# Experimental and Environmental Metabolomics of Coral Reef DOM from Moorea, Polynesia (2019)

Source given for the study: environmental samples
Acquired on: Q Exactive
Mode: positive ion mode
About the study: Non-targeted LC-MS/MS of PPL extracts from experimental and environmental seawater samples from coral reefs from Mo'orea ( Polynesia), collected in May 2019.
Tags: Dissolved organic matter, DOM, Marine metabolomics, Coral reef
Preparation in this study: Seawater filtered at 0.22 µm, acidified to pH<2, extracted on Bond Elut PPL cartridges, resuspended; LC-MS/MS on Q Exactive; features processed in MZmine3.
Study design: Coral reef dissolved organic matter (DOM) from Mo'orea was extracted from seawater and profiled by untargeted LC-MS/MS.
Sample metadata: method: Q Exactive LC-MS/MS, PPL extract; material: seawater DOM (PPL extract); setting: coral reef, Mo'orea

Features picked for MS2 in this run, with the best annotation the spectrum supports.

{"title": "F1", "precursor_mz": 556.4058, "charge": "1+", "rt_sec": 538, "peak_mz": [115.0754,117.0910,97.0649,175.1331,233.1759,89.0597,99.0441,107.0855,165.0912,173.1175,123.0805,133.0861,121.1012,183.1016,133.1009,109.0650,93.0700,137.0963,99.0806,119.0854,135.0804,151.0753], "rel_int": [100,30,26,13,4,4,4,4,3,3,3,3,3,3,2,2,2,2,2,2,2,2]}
Ion C27H58NO10+, likely [M+NH4]+ of C27H54O10; structure open. Estimated probability 0.94.
Assigned peaks: 89.0597 C4H9O2+; 97.0649 C6H9O+; 115.0754 C6H11O2+; 117.0910 C6H13O2+; 175.1331 C9H19O3+

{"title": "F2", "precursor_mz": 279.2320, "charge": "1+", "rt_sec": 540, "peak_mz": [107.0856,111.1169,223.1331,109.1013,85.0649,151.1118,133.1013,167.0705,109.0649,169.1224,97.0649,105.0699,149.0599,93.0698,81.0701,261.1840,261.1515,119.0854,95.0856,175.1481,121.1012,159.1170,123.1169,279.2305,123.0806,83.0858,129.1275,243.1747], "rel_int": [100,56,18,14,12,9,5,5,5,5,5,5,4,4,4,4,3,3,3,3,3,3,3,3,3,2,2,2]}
The ion is C18H31O2+. Estimated probability 0.99.
Assigned peaks: 85.0649 C5H9O+; 97.0649 C6H9O+; 105.0699 C8H9+; 107.0856 C8H11+; 109.0649 C7H9O+; 109.1013 C8H13+; 111.1169 C8H15+; 133.1013 C10H13+; 151.1118 C10H15O+; 169.1224 C10H17O2+; 279.2305 precursor

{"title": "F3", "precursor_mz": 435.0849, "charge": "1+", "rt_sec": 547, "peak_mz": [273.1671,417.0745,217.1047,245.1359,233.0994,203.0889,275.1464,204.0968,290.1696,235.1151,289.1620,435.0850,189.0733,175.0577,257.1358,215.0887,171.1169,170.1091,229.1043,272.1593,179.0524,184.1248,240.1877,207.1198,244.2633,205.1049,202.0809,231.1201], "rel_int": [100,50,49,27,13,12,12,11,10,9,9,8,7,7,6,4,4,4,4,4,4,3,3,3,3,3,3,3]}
No confident match or formula.

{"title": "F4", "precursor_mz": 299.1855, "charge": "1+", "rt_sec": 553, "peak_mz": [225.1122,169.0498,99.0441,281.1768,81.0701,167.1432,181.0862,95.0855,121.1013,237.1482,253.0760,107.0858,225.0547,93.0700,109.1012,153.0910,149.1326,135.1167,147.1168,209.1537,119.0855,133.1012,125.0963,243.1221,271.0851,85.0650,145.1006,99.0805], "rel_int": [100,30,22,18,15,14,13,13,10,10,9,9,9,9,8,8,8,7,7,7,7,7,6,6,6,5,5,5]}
The ion is C16H27O5+. Estimated probability 0.97.
Assigned peaks: 81.0701 C6H9+; 85.0650 C5H9O+; 93.0700 C7H9+; 95.0855 C7H11+; 99.0441 C5H7O2+; 99.0805 C6H11O+; 107.0858 C8H11+; 109.1012 C8H13+; 119.0855 C9H11+; 125.0963 C8H13O+; 133.1012 C10H13+; 135.1167 C10H15+; 145.1006 C11H13+; 147.1168 C11H15+; 149.1326 C11H17+; 153.0910 C9H13O2+; 167.1432 C11H19O+; 169.0498 C8H9O4+; 181.0862 C10H13O3+; 209.1537 C13H21O2+ loss of C3H6O3; 225.1122 C12H17O4+ loss of C4H10O; 237.1482 C14H21O3+ loss of C2H6O2; 243.1221 C12H19O5+ loss of C4H8

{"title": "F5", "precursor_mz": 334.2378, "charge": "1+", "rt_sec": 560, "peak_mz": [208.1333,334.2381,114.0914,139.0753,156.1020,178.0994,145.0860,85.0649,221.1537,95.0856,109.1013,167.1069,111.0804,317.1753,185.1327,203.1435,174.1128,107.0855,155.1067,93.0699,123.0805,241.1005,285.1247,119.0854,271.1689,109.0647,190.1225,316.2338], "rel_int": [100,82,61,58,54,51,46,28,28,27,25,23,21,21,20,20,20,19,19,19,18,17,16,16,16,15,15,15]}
Best ion formula, uncertain: C20H32NO3+. Estimated probability 0.72.
Assigned peaks: 85.0649 C5H9O+; 93.0699 C7H9+; 95.0856 C7H11+; 107.0855 C8H11+; 109.0647 C7H9O+; 109.1013 C8H13+; 111.0804 C7H11O+; 114.0914 C6H12NO+; 119.0854 C9H11+; 123.0805 C8H11O+; 139.0753 C8H11O2+; 145.0860 C7H13O3+; 155.1067 C9H15O2+; 156.1020 C8H14NO2+; 167.1069 C10H15O2+; 174.1128 C8H16NO3+; 178.0994 C11H14O2+•; 185.1327 C14H17+; 190.1225 C12H16NO+; 203.1435 C14H19O+; 208.1333 C12H18NO2+; 221.1537 C14H21O2+; 271.1689 C18H23O2+ loss of C2H9NO; 334.2381 precursor

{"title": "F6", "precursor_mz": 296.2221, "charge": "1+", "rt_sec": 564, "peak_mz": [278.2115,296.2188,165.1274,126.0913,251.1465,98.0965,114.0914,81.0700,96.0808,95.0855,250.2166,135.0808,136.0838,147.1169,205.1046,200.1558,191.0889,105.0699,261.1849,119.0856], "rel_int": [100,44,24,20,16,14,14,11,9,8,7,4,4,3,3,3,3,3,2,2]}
The ion is C17H30NO3+. Estimated probability 1.00.
Assigned peaks: 81.0700 C6H9+; 95.0855 C7H11+; 96.0808 C6H10N+; 98.0965 C6H12N+; 114.0914 C6H12NO+; 126.0913 C7H12NO+; 165.1274 C11H17O+; 250.2166 C16H28NO+ loss of CH2O2; 278.2115 C17H28NO2+ loss of H2O; 296.2188 precursor

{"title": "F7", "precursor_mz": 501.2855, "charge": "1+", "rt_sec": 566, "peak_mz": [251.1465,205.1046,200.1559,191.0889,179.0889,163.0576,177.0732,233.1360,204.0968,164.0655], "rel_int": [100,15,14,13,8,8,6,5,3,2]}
No confident match or formula.

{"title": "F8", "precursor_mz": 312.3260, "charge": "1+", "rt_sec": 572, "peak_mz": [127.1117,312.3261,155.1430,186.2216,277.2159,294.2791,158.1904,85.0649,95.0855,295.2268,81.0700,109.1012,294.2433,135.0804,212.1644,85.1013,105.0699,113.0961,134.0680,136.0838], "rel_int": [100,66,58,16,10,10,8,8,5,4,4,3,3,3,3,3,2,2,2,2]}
The ion is C20H42NO+. Estimated probability 0.99.
Assigned peaks: 81.0700 C6H9+; 85.0649 C5H9O+; 95.0855 C7H11+; 127.1117 C8H15O+; 155.1430 C10H19O+; 158.1904 C10H24N+; 186.2216 C12H28N+; 312.3261 precursor

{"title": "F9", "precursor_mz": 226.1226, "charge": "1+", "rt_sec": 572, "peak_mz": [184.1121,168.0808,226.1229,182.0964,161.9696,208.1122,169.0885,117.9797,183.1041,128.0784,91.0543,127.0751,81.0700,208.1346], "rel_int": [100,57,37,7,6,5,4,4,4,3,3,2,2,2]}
Ion C15H16NO+, likely [M+H]+ of C15H15NO; structure open. Estimated probability 0.86.
Assigned peaks: 168.0808 C12H10N+ loss of C3H6O; 182.0964 C13H12N+ loss of C2H4O; 184.1121 C13H14N+ loss of C2H2O; 208.1122 C15H14N+ loss of H2O; 226.1229 precursor

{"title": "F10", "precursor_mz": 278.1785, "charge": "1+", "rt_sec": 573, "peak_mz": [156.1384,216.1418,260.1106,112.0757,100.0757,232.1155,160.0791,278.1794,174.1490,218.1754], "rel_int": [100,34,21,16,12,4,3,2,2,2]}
Ion C13H28NO3S+, likely [M+H]+ of C13H27NO3S; structure open. Estimated probability 0.72.
Assigned peaks: 100.0757 C5H10NO+; 112.0757 C6H10NO+; 156.1384 C9H18NO+; 216.1418 C11H22NOS+ loss of C2H6O2; 278.1794 precursor
Ranked candidates for C13H27NO3S [M+H]+: CCCCN(CCCC)C(=O)SCCOCCO (in silico), p=12%; not listed, p=88%

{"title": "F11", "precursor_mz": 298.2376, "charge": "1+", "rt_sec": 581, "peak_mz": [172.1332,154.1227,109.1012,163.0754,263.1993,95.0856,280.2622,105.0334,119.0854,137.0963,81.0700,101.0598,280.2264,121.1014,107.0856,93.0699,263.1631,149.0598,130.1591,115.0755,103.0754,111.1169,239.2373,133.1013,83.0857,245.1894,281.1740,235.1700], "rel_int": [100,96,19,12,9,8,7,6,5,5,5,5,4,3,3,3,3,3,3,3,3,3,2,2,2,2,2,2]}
Ion C17H32NO3+, likely [M+H]+ of C17H31NO3; structure open. Estimated probability 0.86.
Assigned peaks: 81.0700 C6H9+; 95.0856 C7H11+; 101.0598 C5H9O2+; 105.0334 C7H5O+; 109.1012 C8H13+; 119.0854 C9H11+; 137.0963 C9H13O+; 154.1227 C9H16NO+; 163.0754 C10H11O2+; 172.1332 C9H18NO2+; 280.2264 C17H30NO2+ loss of H2O
Ranked candidates for C17H31NO3 [M+H]+: 2-[1-[(octanoylamino)methyl]cyclohexyl]acetic acid, CCCCCCCC(=O)NCC1(CC(=O)O)CCCCC1, p=18%; not listed, p=82%

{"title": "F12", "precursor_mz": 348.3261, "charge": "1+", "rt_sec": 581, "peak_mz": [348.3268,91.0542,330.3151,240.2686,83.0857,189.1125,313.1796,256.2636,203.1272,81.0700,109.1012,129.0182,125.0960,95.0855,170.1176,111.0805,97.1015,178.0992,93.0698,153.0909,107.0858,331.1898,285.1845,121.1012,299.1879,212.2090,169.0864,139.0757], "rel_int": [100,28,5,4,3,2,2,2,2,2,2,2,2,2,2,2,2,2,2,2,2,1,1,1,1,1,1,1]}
The ion is C23H42NO+. Estimated probability 0.99.
Assigned peaks: 81.0700 C6H9+; 83.0857 C6H11+; 91.0542 C7H7+; 93.0698 C7H9+; 95.0855 C7H11+; 97.1015 C7H13+; 107.0858 C8H11+; 109.1012 C8H13+; 111.0805 C7H11O+; 125.0960 C8H13O+; 240.2686 C16H34N+; 256.2636 C16H34NO+ loss of C7H8; 330.3151 C23H40N+ loss of H2O; 348.3268 precursor

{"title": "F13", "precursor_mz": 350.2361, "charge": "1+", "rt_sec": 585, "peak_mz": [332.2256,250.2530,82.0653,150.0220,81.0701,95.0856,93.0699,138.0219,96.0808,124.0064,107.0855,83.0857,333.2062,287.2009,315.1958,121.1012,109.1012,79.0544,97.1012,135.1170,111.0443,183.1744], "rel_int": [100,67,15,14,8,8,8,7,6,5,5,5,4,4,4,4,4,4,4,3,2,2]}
Ion C17H36NO4S+, likely [M+H]+ of C17H35NO4S; structure open. Estimated probability 0.88.
Assigned peaks: 81.0701 C6H9+; 82.0653 C5H8N+; 83.0857 C6H11+; 93.0699 C7H9+; 95.0856 C7H11+; 96.0808 C6H10N+; 107.0855 C8H11+; 124.0064 C2H6NO3S+; 138.0219 C3H8NO3S+; 150.0220 C4H8NO3S+; 250.2530 C17H32N+ loss of H4O4S; 332.2256 C17H34NO3S+ loss of H2O

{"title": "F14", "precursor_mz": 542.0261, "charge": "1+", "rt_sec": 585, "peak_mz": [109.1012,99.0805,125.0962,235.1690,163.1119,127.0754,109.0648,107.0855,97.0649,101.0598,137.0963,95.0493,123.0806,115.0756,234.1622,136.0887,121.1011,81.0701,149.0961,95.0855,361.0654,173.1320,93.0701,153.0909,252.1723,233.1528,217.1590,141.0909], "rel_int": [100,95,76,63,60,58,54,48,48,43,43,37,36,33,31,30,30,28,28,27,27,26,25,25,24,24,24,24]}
The ion is best explained as C16H16NO20+.
Assigned peaks: 81.0701 C6H9+; 93.0701 C7H9+; 95.0493 C6H7O+; 95.0855 C7H11+; 97.0649 C6H9O+; 99.0805 C6H11O+; 101.0598 C5H9O2+; 107.0855 C8H11+; 109.0648 C7H9O+; 115.0756 C6H11O2+; 123.0806 C8H11O+; 127.0754 C7H11O2+; 136.0887 C9H12O+•

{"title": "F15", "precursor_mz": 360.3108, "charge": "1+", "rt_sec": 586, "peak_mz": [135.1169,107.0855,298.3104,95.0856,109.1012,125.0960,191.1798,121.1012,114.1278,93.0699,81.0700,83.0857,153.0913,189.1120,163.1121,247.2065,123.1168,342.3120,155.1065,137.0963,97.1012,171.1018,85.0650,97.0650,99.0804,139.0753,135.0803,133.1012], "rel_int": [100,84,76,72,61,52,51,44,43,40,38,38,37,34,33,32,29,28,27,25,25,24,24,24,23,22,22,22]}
The ion is C20H42NO4+. Estimated probability 0.94.
Assigned peaks: 81.0700 C6H9+; 83.0857 C6H11+; 85.0650 C5H9O+; 93.0699 C7H9+; 95.0856 C7H11+; 97.0650 C6H9O+; 97.1012 C7H13+; 99.0804 C6H11O+; 107.0855 C8H11+; 109.1012 C8H13+; 123.1168 C9H15+; 125.0960 C8H13O+; 133.1012 C10H13+; 135.0803 C9H11O+; 135.1169 C10H15+; 137.0963 C9H13O+; 139.0753 C8H11O2+; 153.0913 C9H13O2+; 155.1065 C9H15O2+; 163.1121 C11H15O+; 171.1018 C9H15O3+; 189.1120 C9H17O4+; 191.1798 C14H23+; 247.2065 C17H27O+; 298.3104 C19H40NO+ loss of CH2O3

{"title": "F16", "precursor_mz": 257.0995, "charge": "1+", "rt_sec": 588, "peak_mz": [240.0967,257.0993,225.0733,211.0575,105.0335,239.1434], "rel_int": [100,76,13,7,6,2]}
Ion C16H17OS+, likely [M+H]+ of C16H16OS; structure open. Estimated probability 0.90.
Assigned peaks: 105.0335 C7H5O+; 211.0575 C14H11S+ loss of C2H6O; 225.0733 C15H13S+ loss of CH4O; 240.0967 C16H16S+•; 257.0993 precursor
Ranked candidates for C16H16OS [M+H]+: 3-ethyl-8-methyl-6H-benzo[c]thiochromene 5-oxide, CCc1ccc2c(c1)S(=O)Cc1cc(C)ccc1-2, p=4%; 2,9,9-trimethylthioxanthene 10-oxide, Cc1ccc2c(c1)C(C)(C)c1ccccc1S2=O, p=3%; CCc1ccc2c(c1)S(=O)c1cc(CC)ccc1-2 (in silico), p=3%; not listed, p=90%

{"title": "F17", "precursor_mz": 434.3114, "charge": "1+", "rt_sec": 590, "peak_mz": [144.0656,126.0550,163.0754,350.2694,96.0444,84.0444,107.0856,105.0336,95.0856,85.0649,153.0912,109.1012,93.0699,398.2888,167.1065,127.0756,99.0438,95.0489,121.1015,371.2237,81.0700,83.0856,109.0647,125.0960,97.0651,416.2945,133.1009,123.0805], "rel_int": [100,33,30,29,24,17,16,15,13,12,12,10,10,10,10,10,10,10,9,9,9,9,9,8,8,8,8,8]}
Ion C22H44NO7+, likely [M+H]+ of C22H43NO7; structure open. Estimated probability 0.98.
Assigned peaks: 81.0700 C6H9+; 83.0856 C6H11+; 84.0444 C4H6NO+; 85.0649 C5H9O+; 93.0699 C7H9+; 95.0489 C6H7O+; 95.0856 C7H11+; 96.0444 C5H6NO+; 97.0651 C6H9O+; 99.0438 C5H7O2+; 105.0336 C7H5O+; 107.0856 C8H11+; 109.0647 C7H9O+; 109.1012 C8H13+; 123.0805 C8H11O+; 125.0960 C8H13O+; 126.0550 C6H8NO2+; 127.0756 C7H11O2+; 133.1009 C10H13+; 144.0656 C6H10NO3+; 153.0912 C9H13O2+; 163.0754 C10H11O2+; 167.1065 C10H15O2+; 350.2694 C21H36NO3+ loss of CH8O4

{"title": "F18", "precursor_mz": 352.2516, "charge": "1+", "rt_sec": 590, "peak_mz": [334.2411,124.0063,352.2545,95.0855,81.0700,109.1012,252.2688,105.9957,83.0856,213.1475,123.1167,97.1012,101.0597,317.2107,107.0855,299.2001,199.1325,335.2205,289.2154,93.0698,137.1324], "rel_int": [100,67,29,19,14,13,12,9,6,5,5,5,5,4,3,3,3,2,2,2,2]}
Ion C17H38NO4S+, likely [M+H]+ of C17H37NO4S; structure open. Likely class: Organic sulfonic acids and derivatives. Estimated probability 0.97.
Assigned peaks: 81.0700 C6H9+; 83.0856 C6H11+; 95.0855 C7H11+; 97.1012 C7H13+; 101.0597 C5H9O2+; 105.9957 C2H4NO2S+; 109.1012 C8H13+; 123.1167 C9H15+; 124.0063 C2H6NO3S+; 252.2688 C17H34N+ loss of H4O4S; 334.2411 C17H36NO3S+ loss of H2O; 352.2545 precursor
Ranked candidates for C17H37NO4S [M+H]+: Capnine, CC(C)CCCCCCCCCCCC(O)C(N)CS(=O)(=O)O, p=30%; CCCCCCCCCCCCCCC(O)C(N)CS(=O)(=O)O (in silico), p=8%; not listed, p=62%

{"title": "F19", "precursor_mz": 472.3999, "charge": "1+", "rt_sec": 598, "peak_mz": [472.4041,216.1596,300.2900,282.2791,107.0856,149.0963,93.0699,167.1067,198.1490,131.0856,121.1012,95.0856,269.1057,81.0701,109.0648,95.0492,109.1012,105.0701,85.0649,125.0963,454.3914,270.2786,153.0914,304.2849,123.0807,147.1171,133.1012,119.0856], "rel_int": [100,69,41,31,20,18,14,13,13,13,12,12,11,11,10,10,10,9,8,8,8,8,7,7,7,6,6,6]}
No confident match or formula.

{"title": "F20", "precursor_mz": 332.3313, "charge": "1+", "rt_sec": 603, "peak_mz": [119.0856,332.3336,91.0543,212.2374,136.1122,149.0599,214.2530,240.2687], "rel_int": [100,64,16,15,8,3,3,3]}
Unknown.

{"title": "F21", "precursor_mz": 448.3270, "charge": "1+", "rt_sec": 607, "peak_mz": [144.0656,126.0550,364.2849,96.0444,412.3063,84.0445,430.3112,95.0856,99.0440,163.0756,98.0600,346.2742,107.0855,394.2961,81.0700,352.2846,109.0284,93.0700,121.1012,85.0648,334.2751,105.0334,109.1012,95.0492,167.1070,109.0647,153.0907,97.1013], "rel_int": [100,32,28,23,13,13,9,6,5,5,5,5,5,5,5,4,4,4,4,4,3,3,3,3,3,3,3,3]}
Ion C23H46NO7+, likely [M+H]+ of C23H45NO7; structure open. Estimated probability 0.99.
Assigned peaks: 81.0700 C6H9+; 84.0445 C4H6NO+; 95.0856 C7H11+; 96.0444 C5H6NO+; 98.0600 C5H8NO+; 99.0440 C5H7O2+; 107.0855 C8H11+; 109.0284 C6H5O2+; 126.0550 C6H8NO2+; 144.0656 C6H10NO3+; 163.0756 C10H11O2+; 346.2742 C22H36NO2+; 352.2846 C21H38NO3+ loss of C2H8O4; 364.2849 C22H38NO3+ loss of CH8O4; 394.2961 C23H40NO4+ loss of 3 H2O; 412.3063 C23H42NO5+ loss of 2 H2O

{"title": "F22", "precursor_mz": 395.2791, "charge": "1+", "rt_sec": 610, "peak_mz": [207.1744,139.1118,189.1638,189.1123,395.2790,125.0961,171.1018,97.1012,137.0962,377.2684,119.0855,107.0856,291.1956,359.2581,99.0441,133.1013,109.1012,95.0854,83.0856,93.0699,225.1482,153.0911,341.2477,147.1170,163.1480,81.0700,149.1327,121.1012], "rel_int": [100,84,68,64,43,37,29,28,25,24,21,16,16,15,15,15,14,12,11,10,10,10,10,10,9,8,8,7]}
The ion is C23H39O5+. Estimated probability 0.97.
Assigned peaks: 81.0700 C6H9+; 83.0856 C6H11+; 93.0699 C7H9+; 95.0854 C7H11+; 97.1012 C7H13+; 99.0441 C5H7O2+; 107.0856 C8H11+; 109.1012 C8H13+; 119.0855 C9H11+; 125.0961 C8H13O+; 133.1013 C10H13+; 137.0962 C9H13O+; 139.1118 C9H15O+; 147.1170 C11H15+; 149.1327 C11H17+; 153.0911 C9H13O2+; 163.1480 C12H19+; 171.1018 C9H15O3+; 189.1123 C9H17O4+; 189.1638 C14H21+; 207.1744 C14H23O+; 225.1482 C13H21O3+; 291.1956 C18H27O3+; 341.2477 C23H33O2+ loss of 3 H2O; 359.2581 C23H35O3+ loss of 2 H2O; 377.2684 C23H37O4+ loss of H2O; 395.2790 precursor
